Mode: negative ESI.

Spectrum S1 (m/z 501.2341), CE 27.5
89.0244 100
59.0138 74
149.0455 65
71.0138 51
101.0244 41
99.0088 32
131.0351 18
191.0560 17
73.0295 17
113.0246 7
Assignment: C24H37O11-; most likely C24H38O11 as [M-H]-. No structure assigned.
Ranked candidates for C24H38O11 [M-H]-: 3-Oxo-alpha-ionol 9-[apiosyl-(1->6)-glucoside], CC1=CC(=O)CC(C)(C)C1C=CC(C)OC1OC(COC2OCC(O)(CO)C2O)C(O)C(O)C1O 0.09; CC(=O)C=CC1=C(C)CC(OC2OC(COC3OCC(O)(CO)C3O)C(O)C(O)C2O)CC1(C)C 0.09; other 0.82
Peak assignments: 59.0138 C2H3O2-; 71.0138 C3H3O2-; 73.0295 C3H5O2-; 89.0244 C3H5O3-; 99.0088 C4H3O3-; 101.0244 C4H5O3-; 113.0246 C5H5O3-; 131.0351 C5H7O4-; 149.0455 C5H9O5-; 191.0560 C7H11O6-

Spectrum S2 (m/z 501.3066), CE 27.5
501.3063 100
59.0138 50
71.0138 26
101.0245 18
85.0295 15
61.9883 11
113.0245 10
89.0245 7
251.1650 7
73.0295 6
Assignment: Composition C26H45O9-; not identified further.
Peak assignments: 59.0138 C2H3O2-; 71.0138 C3H3O2-; 73.0295 C3H5O2-; 85.0295 C4H5O2-; 89.0245 C3H5O3-; 101.0245 C4H5O3-; 113.0245 C5H5O3-; 501.3063 C26H45O9- precursor

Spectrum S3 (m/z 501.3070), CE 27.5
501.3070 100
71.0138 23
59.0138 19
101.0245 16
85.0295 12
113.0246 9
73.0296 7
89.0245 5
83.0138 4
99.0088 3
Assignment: C26H45O9-; most likely C26H46O9 as [M-H]-. No structure assigned.
Peak assignments: 59.0138 C2H3O2-; 71.0138 C3H3O2-; 73.0296 C3H5O2-; 83.0138 C4H3O2-; 85.0295 C4H5O2-; 89.0245 C3H5O3-; 99.0088 C4H3O3-; 101.0245 C4H5O3-; 113.0246 C5H5O3-; 501.3070 C26H45O9- precursor

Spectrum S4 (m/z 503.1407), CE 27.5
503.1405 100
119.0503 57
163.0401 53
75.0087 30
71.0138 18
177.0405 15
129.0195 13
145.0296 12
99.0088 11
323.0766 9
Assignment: C21H27O14-; most likely C21H28O14 as [M-H]-. No structure assigned. Likely class: Organooxygen compounds.
Ranked candidates for C21H28O14 [M-H]-: O=C(C=Cc1ccc(OC2OC(CO)C(O)C(O)C2O)cc1)OCC(O)C(O)C(O)C(O)C(=O)O (in silico) 0.11; other 0.89
Peak assignments: 71.0138 C3H3O2-; 75.0087 C2H3O3-; 99.0088 C4H3O3-; 119.0503 C8H7O-; 129.0195 C5H5O4-; 145.0296 C9H5O2-; 163.0401 C9H7O3-; 177.0405 C6H9O6-; 503.1405 C21H27O14- precursor

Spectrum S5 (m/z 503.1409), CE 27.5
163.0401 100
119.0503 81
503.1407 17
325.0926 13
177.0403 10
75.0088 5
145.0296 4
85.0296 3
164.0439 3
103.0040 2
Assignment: C21H27O14-; most likely C21H28O14 as [M-H]-. No structure assigned. Likely class: Organooxygen compounds.
Ranked candidates for C21H28O14 [M-H]-: O=C(C=Cc1ccc(OC2OC(CO)C(O)C(O)C2O)cc1)OCC(O)C(O)C(O)C(O)C(=O)O (in silico) 0.11; other 0.89
Peak assignments: 75.0088 C2H3O3-; 119.0503 C8H7O-; 163.0401 C9H7O3-; 177.0403 C6H9O6-; 503.1407 C21H27O14- precursor

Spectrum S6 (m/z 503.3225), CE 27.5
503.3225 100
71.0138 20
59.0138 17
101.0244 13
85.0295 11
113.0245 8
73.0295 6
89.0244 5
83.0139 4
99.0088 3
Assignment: Composition C26H47O9-; not identified further.
Peak assignments: 59.0138 C2H3O2-; 71.0138 C3H3O2-; 73.0295 C3H5O2-; 83.0139 C4H3O2-; 85.0295 C4H5O2-; 89.0244 C3H5O3-; 99.0088 C4H3O3-; 101.0244 C4H5O3-; 113.0245 C5H5O3-; 503.3225 C26H47O9- precursor

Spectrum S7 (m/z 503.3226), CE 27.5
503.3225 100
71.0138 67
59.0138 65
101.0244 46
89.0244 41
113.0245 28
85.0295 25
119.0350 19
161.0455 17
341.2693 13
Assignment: C26H47O9-; most likely C26H48O9 as [M-H]-. No structure assigned.
Peak assignments: 59.0138 C2H3O2-; 71.0138 C3H3O2-; 85.0295 C4H5O2-; 89.0244 C3H5O3-; 101.0244 C4H5O3-; 113.0245 C5H5O3-; 119.0350 C4H7O4-; 161.0455 C6H9O5-; 503.3225 C26H47O9- precursor

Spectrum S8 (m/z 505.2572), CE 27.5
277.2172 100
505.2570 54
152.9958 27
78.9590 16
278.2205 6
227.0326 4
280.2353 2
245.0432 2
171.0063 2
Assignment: LPG 18:3, C24H43O9P, [M-H]-; lysophosphatidylglycerol by its class-specific fragments.
Peak assignments: 78.9590 O3P-; 152.9958 C3H6O5P-; 227.0326 C6H12O7P-; 505.2570 C24H42O9P- precursor

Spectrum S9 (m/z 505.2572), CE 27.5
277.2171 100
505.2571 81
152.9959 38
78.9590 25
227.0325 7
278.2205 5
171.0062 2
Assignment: lysophosphatidylglycerol; LPG 18:3; C24H43O9P; [M-H]-. Double-bond position and branching are not determined.
Peak assignments: 78.9590 O3P-; 152.9959 C3H6O5P-; 227.0325 C6H12O7P-; 505.2571 C24H42O9P- precursor

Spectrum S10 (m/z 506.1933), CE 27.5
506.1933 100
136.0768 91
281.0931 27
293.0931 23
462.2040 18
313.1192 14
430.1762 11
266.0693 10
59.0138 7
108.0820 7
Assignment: C27H28N3O7-; most likely C27H29N3O7 as [M-H]-. No structure assigned.
Peak assignments: 59.0138 C2H3O2-; 108.0820 C7H10N-; 136.0768 C8H10NO-; 281.0931 C16H13N2O3-; 462.2040 C26H28N3O5-; 506.1933 C27H28N3O7- precursor

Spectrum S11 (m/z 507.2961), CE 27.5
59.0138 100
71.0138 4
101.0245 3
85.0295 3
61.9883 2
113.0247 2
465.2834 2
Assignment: C28H43O8-; most likely C28H44O8 as [M-H]-. No structure assigned. Likely class: Prenol lipids.
Peak assignments: 59.0138 C2H3O2-; 71.0138 C3H3O2-

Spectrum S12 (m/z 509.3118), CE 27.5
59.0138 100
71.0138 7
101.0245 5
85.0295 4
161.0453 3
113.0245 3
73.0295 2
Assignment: C28H45O8-; most likely C28H46O8 as [M-H]-. No structure assigned.
Peak assignments: 59.0138 C2H3O2-; 71.0138 C3H3O2-; 101.0245 C4H5O3-

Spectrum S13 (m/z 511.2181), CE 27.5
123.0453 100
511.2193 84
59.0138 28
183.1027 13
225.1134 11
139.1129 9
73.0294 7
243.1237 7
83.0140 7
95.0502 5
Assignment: C25H35O11-; most likely C25H36O11 as [M-H]-. No structure assigned.
Peak assignments: 59.0138 C2H3O2-; 73.0294 C3H5O2-; 83.0140 C4H3O2-; 95.0502 C6H7O-; 123.0453 C7H7O2-; 139.1129 C9H15O-; 183.1027 C10H15O3-; 225.1134 C12H17O4-; 243.1237 C12H19O5-; 511.2193 C25H35O11- precursor

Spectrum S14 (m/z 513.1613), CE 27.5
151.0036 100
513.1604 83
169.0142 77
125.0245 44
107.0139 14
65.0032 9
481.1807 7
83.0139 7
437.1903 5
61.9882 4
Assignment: C23H29O13-; most likely C23H30O13 as [M-H]-. No structure assigned.
Peak assignments: 65.0032 C4HO-; 83.0139 C4H3O2-; 125.0245 C6H5O3-; 169.0142 C7H5O5-; 513.1604 C23H29O13- precursor

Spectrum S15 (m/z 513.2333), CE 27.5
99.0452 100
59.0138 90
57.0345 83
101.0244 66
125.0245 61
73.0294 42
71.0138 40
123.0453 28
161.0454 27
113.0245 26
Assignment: C25H37O11-; most likely C25H38O11 as [M-H]-. No structure assigned.
Ranked candidates for C25H38O11 [M-H]-: CC1=CC(=O)CC(C)(C)C1C=CC(C)OC1OC(COC(=O)CC(C)(O)CC(=O)O)C(O)C(O)C1O (in silico) 0.06; CC1=CC(=O)CC(C)(C)C1C=CC(C)OC1OC(CO)C(O)C(OC(=O)CC(C)(O)CC(=O)O)C1O (in silico) 0.05; other 0.89
Peak assignments: 57.0345 C3H5O-; 59.0138 C2H3O2-; 71.0138 C3H3O2-; 73.0294 C3H5O2-; 99.0452 C5H7O2-; 101.0244 C4H5O3-; 113.0245 C5H5O3-; 123.0453 C7H7O2-; 125.0245 C6H5O3-; 161.0454 C6H9O5-

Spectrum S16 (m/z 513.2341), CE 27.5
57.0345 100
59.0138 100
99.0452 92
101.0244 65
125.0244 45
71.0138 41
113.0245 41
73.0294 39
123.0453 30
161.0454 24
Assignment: C25H37O11-; most likely C25H38O11 as [M-H]-. No structure assigned.
Ranked candidates for C25H38O11 [M-H]-: CC1=CC(=O)CC(C)(C)C1C=CC(C)OC1OC(COC(=O)CC(C)(O)CC(=O)O)C(O)C(O)C1O (in silico) 0.06; CC1=CC(=O)CC(C)(C)C1C=CC(C)OC1OC(CO)C(O)C(OC(=O)CC(C)(O)CC(=O)O)C1O (in silico) 0.05; other 0.89
Peak assignments: 57.0345 C3H5O-; 59.0138 C2H3O2-; 71.0138 C3H3O2-; 73.0294 C3H5O2-; 99.0452 C5H7O2-; 101.0244 C4H5O3-; 113.0245 C5H5O3-; 123.0453 C7H7O2-; 125.0244 C6H5O3-; 161.0454 C6H9O5-

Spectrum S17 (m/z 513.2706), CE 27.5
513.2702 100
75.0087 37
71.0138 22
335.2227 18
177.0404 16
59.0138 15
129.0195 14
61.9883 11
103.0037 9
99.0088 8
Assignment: Composition C26H41O10-; not identified further.
Peak assignments: 59.0138 C2H3O2-; 71.0138 C3H3O2-; 75.0087 C2H3O3-; 99.0088 C4H3O3-; 103.0037 C3H3O4-; 129.0195 C5H5O4-; 177.0404 C6H9O6-; 513.2702 C26H41O10- precursor

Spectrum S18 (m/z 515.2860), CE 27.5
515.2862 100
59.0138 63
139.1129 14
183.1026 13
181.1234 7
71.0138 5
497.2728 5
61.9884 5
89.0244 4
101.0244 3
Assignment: Composition C26H43O10-; not identified further.
Peak assignments: 59.0138 C2H3O2-; 71.0138 C3H3O2-; 89.0244 C3H5O3-; 101.0244 C4H5O3-; 139.1129 C9H15O-; 181.1234 C11H17O2-; 183.1026 C10H15O3-; 515.2862 C26H43O10- precursor

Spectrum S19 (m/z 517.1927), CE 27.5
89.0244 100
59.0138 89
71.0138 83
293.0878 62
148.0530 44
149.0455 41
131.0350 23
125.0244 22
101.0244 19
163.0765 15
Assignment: C23H33O13-; most likely C22H32O11 as [M+HCOO]-. No structure assigned.
Peak assignments: 59.0138 C2H3O2-; 71.0138 C3H3O2-; 89.0244 C3H5O3-; 101.0244 C4H5O3-; 125.0244 C6H5O3-; 131.0350 C5H7O4-; 148.0530 C9H8O2-•; 149.0455 C5H9O5-; 163.0765 C10H11O2-; 293.0878 C11H17O9-

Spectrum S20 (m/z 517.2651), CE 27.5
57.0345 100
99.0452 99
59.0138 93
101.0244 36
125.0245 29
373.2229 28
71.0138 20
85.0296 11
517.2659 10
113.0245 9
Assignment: C25H41O11-; most likely C25H42O11 as [M-H]-. No structure assigned.
Peak assignments: 57.0345 C3H5O-; 59.0138 C2H3O2-; 71.0138 C3H3O2-; 85.0296 C4H5O2-; 99.0452 C5H7O2-; 101.0244 C4H5O3-; 113.0245 C5H5O3-; 125.0245 C6H5O3-; 517.2659 C25H41O11- precursor

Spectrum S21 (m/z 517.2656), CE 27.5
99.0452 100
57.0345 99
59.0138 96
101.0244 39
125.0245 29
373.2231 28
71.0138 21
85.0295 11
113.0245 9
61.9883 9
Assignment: C25H41O11-; most likely C25H42O11 as [M-H]-. No structure assigned.
Peak assignments: 57.0345 C3H5O-; 59.0138 C2H3O2-; 71.0138 C3H3O2-; 85.0295 C4H5O2-; 99.0452 C5H7O2-; 101.0244 C4H5O3-; 113.0245 C5H5O3-; 125.0245 C6H5O3-

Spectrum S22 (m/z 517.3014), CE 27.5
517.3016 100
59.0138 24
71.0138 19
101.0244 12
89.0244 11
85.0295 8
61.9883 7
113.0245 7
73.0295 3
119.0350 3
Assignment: Composition C26H45O10-; not identified further.
Peak assignments: 59.0138 C2H3O2-; 71.0138 C3H3O2-; 73.0295 C3H5O2-; 85.0295 C4H5O2-; 89.0244 C3H5O3-; 101.0244 C4H5O3-; 113.0245 C5H5O3-; 119.0350 C4H7O4-; 517.3016 C26H45O10- precursor

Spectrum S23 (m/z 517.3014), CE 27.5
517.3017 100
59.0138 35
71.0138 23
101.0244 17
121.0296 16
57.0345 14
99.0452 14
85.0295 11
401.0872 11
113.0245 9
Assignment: C26H45O10-; most likely C26H46O10 as [M-H]-. No structure assigned.
Peak assignments: 57.0345 C3H5O-; 59.0138 C2H3O2-; 71.0138 C3H3O2-; 85.0295 C4H5O2-; 99.0452 C5H7O2-; 101.0244 C4H5O3-; 113.0245 C5H5O3-; 121.0296 C7H5O2-; 517.3017 C26H45O10- precursor

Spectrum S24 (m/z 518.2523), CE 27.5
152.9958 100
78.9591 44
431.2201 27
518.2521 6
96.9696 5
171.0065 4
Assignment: [M-H]- of LPS 18:3, C24H42NO9P.
Peak assignments: 78.9591 O3P-; 96.9696 H2O4P-; 152.9958 C3H6O5P-; 518.2521 C24H41NO9P- precursor

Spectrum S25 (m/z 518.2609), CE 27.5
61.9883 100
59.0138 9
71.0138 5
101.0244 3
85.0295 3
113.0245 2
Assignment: Formula only (level 4): ion C24H40NO11-; adduct uncertain.
Peak assignments: 59.0138 C2H3O2-; 71.0138 C3H3O2-

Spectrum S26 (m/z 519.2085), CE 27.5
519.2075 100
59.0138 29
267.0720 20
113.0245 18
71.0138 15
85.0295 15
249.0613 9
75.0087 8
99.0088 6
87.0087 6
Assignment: C23H35O13-; most likely C23H36O13 as [M-H]-. No structure assigned.
Peak assignments: 59.0138 C2H3O2-; 71.0138 C3H3O2-; 75.0087 C2H3O3-; 85.0295 C4H5O2-; 87.0087 C3H3O3-; 99.0088 C4H3O3-; 113.0245 C5H5O3-; 519.2075 C23H35O13- precursor

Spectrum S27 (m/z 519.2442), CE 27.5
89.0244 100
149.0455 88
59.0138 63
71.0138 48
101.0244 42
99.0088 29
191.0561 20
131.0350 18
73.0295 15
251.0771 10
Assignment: C24H39O12-; most likely C24H40O12 as [M-H]-. No structure assigned.
Peak assignments: 59.0138 C2H3O2-; 71.0138 C3H3O2-; 73.0295 C3H5O2-; 89.0244 C3H5O3-; 99.0088 C4H3O3-; 101.0244 C4H5O3-; 131.0350 C5H7O4-; 149.0455 C5H9O5-; 191.0561 C7H11O6-; 251.0771 C9H15O8-

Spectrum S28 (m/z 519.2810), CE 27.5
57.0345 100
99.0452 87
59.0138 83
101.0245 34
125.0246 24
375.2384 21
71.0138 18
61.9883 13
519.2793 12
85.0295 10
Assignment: Composition C25H43O11-; not identified further.
Peak assignments: 57.0345 C3H5O-; 59.0138 C2H3O2-; 71.0138 C3H3O2-; 85.0295 C4H5O2-; 99.0452 C5H7O2-; 101.0245 C4H5O3-; 125.0246 C6H5O3-; 519.2793 C25H43O11- precursor

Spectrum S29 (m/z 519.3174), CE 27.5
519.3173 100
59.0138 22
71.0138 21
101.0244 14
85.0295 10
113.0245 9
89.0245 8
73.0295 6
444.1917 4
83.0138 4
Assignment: C26H47O10-; most likely C26H48O10 as [M-H]-. No structure assigned.
Peak assignments: 59.0138 C2H3O2-; 71.0138 C3H3O2-; 73.0295 C3H5O2-; 83.0138 C4H3O2-; 85.0295 C4H5O2-; 89.0245 C3H5O3-; 101.0244 C4H5O3-; 113.0245 C5H5O3-; 519.3173 C26H47O10- precursor

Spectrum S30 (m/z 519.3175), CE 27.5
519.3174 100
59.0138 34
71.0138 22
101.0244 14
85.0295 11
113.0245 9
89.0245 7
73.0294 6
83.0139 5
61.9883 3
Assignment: C26H47O10-; most likely C26H48O10 as [M-H]-. No structure assigned.
Peak assignments: 59.0138 C2H3O2-; 71.0138 C3H3O2-; 73.0294 C3H5O2-; 83.0139 C4H3O2-; 85.0295 C4H5O2-; 89.0245 C3H5O3-; 101.0244 C4H5O3-; 113.0245 C5H5O3-; 519.3174 C26H47O10- precursor

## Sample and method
Species named by the depositors: Sedum alfredii
Instrument: Q Exactive
Dataset: Reference metabolome of Sedum alfredii, several tissues, redundant spectra removed
